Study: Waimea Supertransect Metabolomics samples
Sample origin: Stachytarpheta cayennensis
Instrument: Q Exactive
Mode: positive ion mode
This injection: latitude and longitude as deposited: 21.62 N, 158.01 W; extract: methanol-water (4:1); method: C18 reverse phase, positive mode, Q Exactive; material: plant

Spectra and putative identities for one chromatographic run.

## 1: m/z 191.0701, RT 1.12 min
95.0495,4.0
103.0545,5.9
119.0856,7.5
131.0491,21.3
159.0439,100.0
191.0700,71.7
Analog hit: Sinapyl alcohol | COc1cc(C=CCO)cc(OC)c1O | [M+H-H2O]+ | delta -2.0157 | -H2. 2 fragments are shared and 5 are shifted. That gives C11H11O3+. The link is tentative.
Peaks:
- 95.0495 C6H7O+
- 103.0545 C8H7+
- 119.0856 C9H11+
- 131.0491 C9H7O+
- 159.0439 C10H7O2+
- 191.0700 C11H11O3+ precursor

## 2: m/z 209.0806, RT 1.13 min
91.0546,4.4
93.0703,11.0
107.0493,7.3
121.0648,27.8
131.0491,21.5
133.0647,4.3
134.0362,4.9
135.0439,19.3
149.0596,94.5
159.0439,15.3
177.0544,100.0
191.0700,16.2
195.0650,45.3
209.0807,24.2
Composition C11H13O4+; not identified further. (p = 1.00).
Peaks:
- 91.0546 C7H7+
- 93.0703 C7H9+
- 107.0493 C7H7O+
- 121.0648 C8H9O+
- 131.0491 C9H7O+
- 133.0647 C9H9O+
- 135.0439 C8H7O2+
- 149.0596 C9H9O2+
- 159.0439 C10H7O2+
- 177.0544 C10H9O3+
- 191.0700 C11H11O3+
- 195.0650 C10H11O4+
- 209.0807 C11H13O4+ precursor

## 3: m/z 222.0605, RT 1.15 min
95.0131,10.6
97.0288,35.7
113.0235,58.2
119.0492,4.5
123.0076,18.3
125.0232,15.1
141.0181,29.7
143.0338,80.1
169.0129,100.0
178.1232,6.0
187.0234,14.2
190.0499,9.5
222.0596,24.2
Ion C7H12NO7+, likely [M+NH4]+ of C7H8O7; structure open. (p = 0.97).
Peaks:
- 95.0131 C5H3O2+
- 97.0288 C5H5O2+
- 113.0235 C5H5O3+
- 125.0232 C6H5O3+
- 141.0181 C6H5O4+
- 143.0338 C6H7O4+
- 169.0129 C7H5O5+
- 187.0234 C7H7O6+
- 222.0596 C7H12NO7+ precursor

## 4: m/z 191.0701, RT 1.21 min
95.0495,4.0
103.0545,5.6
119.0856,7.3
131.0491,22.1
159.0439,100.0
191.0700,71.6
Level 3: related to the [M+H-H2O]+ ion of Sinapyl alcohol, COc1cc(C=CCO)cc(OC)c1O, with -H2 (-2.0157 Da). (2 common, 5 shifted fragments) That gives C11H11O3+. The link is tentative.
Peaks:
- 95.0495 C6H7O+
- 103.0545 C8H7+
- 119.0856 C9H11+
- 131.0491 C9H7O+
- 159.0439 C10H7O2+
- 191.0700 C11H11O3+ precursor

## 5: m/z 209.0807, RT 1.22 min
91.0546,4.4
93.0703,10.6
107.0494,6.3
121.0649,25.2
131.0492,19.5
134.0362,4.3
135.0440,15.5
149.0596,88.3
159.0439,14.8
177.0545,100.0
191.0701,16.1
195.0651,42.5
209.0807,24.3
Composition C11H13O4+; not identified further. (p = 1.00).
Peaks:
- 91.0546 C7H7+
- 93.0703 C7H9+
- 107.0494 C7H7O+
- 121.0649 C8H9O+
- 131.0492 C9H7O+
- 135.0440 C8H7O2+
- 149.0596 C9H9O2+
- 159.0439 C10H7O2+
- 177.0545 C10H9O3+
- 191.0701 C11H11O3+
- 195.0651 C10H11O4+
- 209.0807 C11H13O4+ precursor

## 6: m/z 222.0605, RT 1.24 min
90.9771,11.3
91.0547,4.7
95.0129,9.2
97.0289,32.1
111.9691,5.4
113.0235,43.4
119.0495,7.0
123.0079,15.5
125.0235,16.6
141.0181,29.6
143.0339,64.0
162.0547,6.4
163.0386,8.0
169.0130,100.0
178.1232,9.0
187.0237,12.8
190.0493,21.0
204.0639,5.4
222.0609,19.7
Ion C7H12NO7+, likely [M+NH4]+ of C7H8O7; structure open. (p = 0.97).
Peaks:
- 95.0129 C5H3O2+
- 97.0289 C5H5O2+
- 113.0235 C5H5O3+
- 125.0235 C6H5O3+
- 141.0181 C6H5O4+
- 143.0339 C6H7O4+
- 169.0130 C7H5O5+
- 187.0237 C7H7O6+
- 222.0609 C7H12NO7+ precursor

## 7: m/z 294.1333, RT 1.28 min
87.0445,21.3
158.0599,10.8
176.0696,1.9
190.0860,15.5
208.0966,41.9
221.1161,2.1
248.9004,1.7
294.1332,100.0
Composition C15H20NO5+; not identified further. (p = 0.98).
Peaks:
- 87.0445 C4H7O2+
- 158.0599 C10H8NO+
- 190.0860 C11H12NO2+
- 208.0966 C11H14NO3+
- 294.1332 C15H20NO5+ precursor

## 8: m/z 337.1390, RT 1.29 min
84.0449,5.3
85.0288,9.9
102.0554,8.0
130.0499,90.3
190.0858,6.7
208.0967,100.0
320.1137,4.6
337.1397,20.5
Tentative composition C16H21N2O6+. Class: Carboxylic acids and derivatives. (p = 0.81).
Peaks:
- 84.0449 C4H6NO+
- 85.0288 C4H5O2+
- 102.0554 C4H8NO2+
- 130.0499 C5H8NO3+
- 190.0858 C11H12NO2+
- 208.0967 C11H14NO3+
- 320.1137 C16H18NO6+
- 337.1397 C16H21N2O6+ precursor

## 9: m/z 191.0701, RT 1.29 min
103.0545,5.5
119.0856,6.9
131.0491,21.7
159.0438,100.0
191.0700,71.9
Level 3: related to the [M+H-H2O]+ ion of Sinapyl alcohol, COc1cc(C=CCO)cc(OC)c1O, with -H2 (-2.0157 Da). (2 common, 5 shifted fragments) Ion formula C11H11O3+. The scaffold is a hypothesis.
Peaks:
- 103.0545 C8H7+
- 119.0856 C9H11+
- 131.0491 C9H7O+
- 159.0438 C10H7O2+
- 191.0700 C11H11O3+ precursor

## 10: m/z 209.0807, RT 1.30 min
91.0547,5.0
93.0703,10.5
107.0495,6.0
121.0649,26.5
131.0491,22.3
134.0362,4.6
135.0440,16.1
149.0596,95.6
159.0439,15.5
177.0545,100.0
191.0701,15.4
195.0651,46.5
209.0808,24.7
Composition C11H13O4+; not identified further. (p = 1.00).
Peaks:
- 91.0547 C7H7+
- 93.0703 C7H9+
- 107.0495 C7H7O+
- 121.0649 C8H9O+
- 131.0491 C9H7O+
- 135.0440 C8H7O2+
- 149.0596 C9H9O2+
- 159.0439 C10H7O2+
- 177.0545 C10H9O3+
- 191.0701 C11H11O3+
- 195.0651 C10H11O4+
- 209.0808 C11H13O4+ precursor

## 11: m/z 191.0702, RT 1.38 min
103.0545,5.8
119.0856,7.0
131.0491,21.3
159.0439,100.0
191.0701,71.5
Level 3: related to the [M+H-H2O]+ ion of Sinapyl alcohol, COc1cc(C=CCO)cc(OC)c1O, with -H2 (-2.0157 Da). (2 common, 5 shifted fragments) Ion formula C11H11O3+. Treat the relationship as a lead only.
Peaks:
- 103.0545 C8H7+
- 119.0856 C9H11+
- 131.0491 C9H7O+
- 159.0439 C10H7O2+
- 191.0701 C11H11O3+ precursor

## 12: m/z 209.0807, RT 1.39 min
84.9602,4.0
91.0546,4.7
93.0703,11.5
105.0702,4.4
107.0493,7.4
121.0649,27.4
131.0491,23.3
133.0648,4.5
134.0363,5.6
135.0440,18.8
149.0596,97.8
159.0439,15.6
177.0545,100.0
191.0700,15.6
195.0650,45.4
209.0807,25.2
Composition C11H13O4+; not identified further. (p = 1.00).
Peaks:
- 91.0546 C7H7+
- 93.0703 C7H9+
- 105.0702 C8H9+
- 107.0493 C7H7O+
- 121.0649 C8H9O+
- 131.0491 C9H7O+
- 133.0648 C9H9O+
- 135.0440 C8H7O2+
- 149.0596 C9H9O2+
- 159.0439 C10H7O2+
- 177.0545 C10H9O3+
- 191.0700 C11H11O3+
- 195.0650 C10H11O4+
- 209.0807 C11H13O4+ precursor

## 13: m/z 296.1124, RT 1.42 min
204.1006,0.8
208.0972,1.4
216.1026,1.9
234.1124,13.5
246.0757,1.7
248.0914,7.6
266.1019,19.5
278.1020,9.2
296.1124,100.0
Ion C14H18NO6+, likely [M+H]+ of C14H17NO6; structure open. (p = 0.72).
Peaks:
- 208.0972 C11H14NO3+
- 216.1026 C13H14NO2+
- 234.1124 C13H16NO3+
- 246.0757 C13H12NO4+
- 248.0914 C13H14NO4+
- 266.1019 C13H16NO5+
- 278.1020 C14H16NO5+
- 296.1124 C14H18NO6+ precursor

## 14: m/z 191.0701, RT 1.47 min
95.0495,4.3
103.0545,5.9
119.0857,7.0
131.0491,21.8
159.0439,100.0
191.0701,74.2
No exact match. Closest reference: Sinapyl alcohol, COc1cc(C=CCO)cc(OC)c1O ([M+H-H2O]+ 193.0859), shifted by -2.0157 (-H2). 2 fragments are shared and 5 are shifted. Ion formula C11H11O3+. The formula is firmer than the structure.
Peaks:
- 95.0495 C6H7O+
- 103.0545 C8H7+
- 119.0857 C9H11+
- 131.0491 C9H7O+
- 159.0439 C10H7O2+
- 191.0701 C11H11O3+ precursor

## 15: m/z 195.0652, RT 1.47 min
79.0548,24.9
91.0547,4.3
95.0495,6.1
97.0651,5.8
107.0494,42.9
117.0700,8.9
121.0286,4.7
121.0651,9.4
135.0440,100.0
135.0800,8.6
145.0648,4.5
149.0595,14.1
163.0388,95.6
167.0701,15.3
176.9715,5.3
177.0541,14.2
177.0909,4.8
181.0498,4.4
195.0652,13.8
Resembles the [M+H-H2O]+ spectrum of Vanylglycol (COc1cc(C(O)CO)ccc1O, m/z 167.0703); the precursor differs by +CO. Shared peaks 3, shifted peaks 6. That gives C10H11O4+. The formula is firmer than the structure.
Peaks:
- 79.0548 C6H7+
- 91.0547 C7H7+
- 95.0495 C6H7O+
- 107.0494 C7H7O+
- 121.0286 C7H5O2+
- 121.0651 C8H9O+
- 135.0440 C8H7O2+
- 149.0595 C9H9O2+
- 163.0388 C9H7O3+
- 167.0701 C9H11O3+
- 177.0541 C10H9O3+
- 181.0498 C9H9O4+
- 195.0652 C10H11O4+ precursor

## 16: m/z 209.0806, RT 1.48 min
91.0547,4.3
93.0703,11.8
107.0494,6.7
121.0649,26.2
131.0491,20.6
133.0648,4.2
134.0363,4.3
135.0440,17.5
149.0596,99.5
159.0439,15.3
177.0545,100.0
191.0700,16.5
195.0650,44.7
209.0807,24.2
Composition C11H13O4+; not identified further. (p = 1.00).
Peaks:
- 91.0547 C7H7+
- 93.0703 C7H9+
- 107.0494 C7H7O+
- 121.0649 C8H9O+
- 131.0491 C9H7O+
- 133.0648 C9H9O+
- 135.0440 C8H7O2+
- 149.0596 C9H9O2+
- 159.0439 C10H7O2+
- 177.0545 C10H9O3+
- 191.0700 C11H11O3+
- 195.0650 C10H11O4+
- 209.0807 C11H13O4+ precursor

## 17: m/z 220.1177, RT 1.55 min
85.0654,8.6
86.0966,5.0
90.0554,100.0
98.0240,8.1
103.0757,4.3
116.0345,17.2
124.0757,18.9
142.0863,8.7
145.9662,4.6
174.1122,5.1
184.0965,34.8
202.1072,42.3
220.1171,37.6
Level 2: pantothenic acid | C9H17NO5 | [M+H]+ | CC(C)(CO)C(O)C(=O)NCCC(=O)O.
Peaks:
- 85.0654 C5H9O+
- 86.0966 C5H12N+
- 90.0554 C3H8NO2+
- 98.0240 C4H4NO2+
- 103.0757 C5H11O2+
- 116.0345 C4H6NO3+
- 124.0757 C7H10NO+
- 142.0863 C7H12NO2+
- 174.1122 C8H16NO3+
- 184.0965 C9H14NO3+
- 202.1072 C9H16NO4+
- 220.1171 C9H18NO5+ precursor

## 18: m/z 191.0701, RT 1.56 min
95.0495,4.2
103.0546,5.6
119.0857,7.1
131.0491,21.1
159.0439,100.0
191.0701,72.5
Level 3: related to the [M+H-H2O]+ ion of Sinapyl alcohol, COc1cc(C=CCO)cc(OC)c1O, with -H2 (-2.0157 Da). (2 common, 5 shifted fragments) That gives C11H11O3+. The scaffold is a hypothesis.
Peaks:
- 95.0495 C6H7O+
- 103.0546 C8H7+
- 119.0857 C9H11+
- 131.0491 C9H7O+
- 159.0439 C10H7O2+
- 191.0701 C11H11O3+ precursor

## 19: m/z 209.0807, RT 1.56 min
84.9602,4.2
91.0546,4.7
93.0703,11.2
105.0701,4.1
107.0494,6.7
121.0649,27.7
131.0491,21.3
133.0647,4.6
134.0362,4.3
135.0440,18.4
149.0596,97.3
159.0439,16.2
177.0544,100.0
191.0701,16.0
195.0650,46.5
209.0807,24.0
Composition C11H13O4+; not identified further. (p = 1.00).
Peaks:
- 91.0546 C7H7+
- 93.0703 C7H9+
- 105.0701 C8H9+
- 107.0494 C7H7O+
- 121.0649 C8H9O+
- 131.0491 C9H7O+
- 133.0647 C9H9O+
- 135.0440 C8H7O2+
- 149.0596 C9H9O2+
- 159.0439 C10H7O2+
- 177.0544 C10H9O3+
- 191.0701 C11H11O3+
- 195.0650 C10H11O4+
- 209.0807 C11H13O4+ precursor

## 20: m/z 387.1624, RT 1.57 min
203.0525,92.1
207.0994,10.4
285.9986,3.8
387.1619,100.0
Composition C16H28NaO9+; not identified further. (p = 0.91).
Peaks:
- 203.0525 C6H12NaO6+
- 207.0994 C10H16NaO3+
- 387.1619 C16H28NaO9+ precursor

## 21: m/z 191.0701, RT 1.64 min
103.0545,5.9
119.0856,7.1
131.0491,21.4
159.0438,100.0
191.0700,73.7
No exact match. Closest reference: Sinapyl alcohol, COc1cc(C=CCO)cc(OC)c1O ([M+H-H2O]+ 193.0859), shifted by -2.0157 (-H2). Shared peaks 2, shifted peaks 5. That gives C11H11O3+. Treat the relationship as a lead only.
Peaks:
- 103.0545 C8H7+
- 119.0856 C9H11+
- 131.0491 C9H7O+
- 159.0438 C10H7O2+
- 191.0700 C11H11O3+ precursor

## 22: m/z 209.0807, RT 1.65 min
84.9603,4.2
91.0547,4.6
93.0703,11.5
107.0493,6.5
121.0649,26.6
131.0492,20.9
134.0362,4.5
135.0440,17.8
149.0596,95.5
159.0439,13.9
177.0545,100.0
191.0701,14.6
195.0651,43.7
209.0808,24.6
Composition C11H13O4+; not identified further. (p = 1.00).
Peaks:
- 91.0547 C7H7+
- 93.0703 C7H9+
- 107.0493 C7H7O+
- 121.0649 C8H9O+
- 131.0492 C9H7O+
- 135.0440 C8H7O2+
- 149.0596 C9H9O2+
- 159.0439 C10H7O2+
- 177.0545 C10H9O3+
- 191.0701 C11H11O3+
- 195.0651 C10H11O4+
- 209.0808 C11H13O4+ precursor
